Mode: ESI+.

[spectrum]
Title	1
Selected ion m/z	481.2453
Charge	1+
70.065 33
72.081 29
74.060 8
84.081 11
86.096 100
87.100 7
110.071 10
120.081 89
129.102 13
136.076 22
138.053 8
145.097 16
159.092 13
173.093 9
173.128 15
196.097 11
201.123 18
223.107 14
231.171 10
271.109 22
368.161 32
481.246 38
Likely formula C21H38N4O5S ([M+Na]+, ion C21H38N4NaO5S+). Another ion of the same compound would help confirm this. Confidence 0.91. Observed at 162 s.
Fragment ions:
70.065: C4H8N+
72.081: C4H10N+
74.060: C3H8NO+
84.081: C5H10N+
86.096: C5H12N+
110.071: C5H8N3+
120.081: C8H10N+
129.102: C6H13N2O+
136.076: C8H10NO+
138.053: C5H9NNaO2+
145.097: C6H13N2O2+
159.092: C10H11N2+
173.093: C7H13N2O3+
173.128: C8H17N2O2+
196.097: C10H14NO3+
201.123: C9H17N2O3+
223.107: C11H15N2O3+
231.171: C11H23N2O3+
368.161: C15H27N3NaO4S+
481.246: C21H38N4NaO5S+ (precursor)

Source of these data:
Organism or sample type: Homo sapiens
MS platform: Q Exactive
Preparation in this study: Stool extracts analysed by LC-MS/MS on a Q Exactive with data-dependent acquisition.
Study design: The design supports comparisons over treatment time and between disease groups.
Sample: time: week 0; clinical group: inflammatory bowel disease; material: feces
Project: Untargeted Metabolomics Samples UCSD
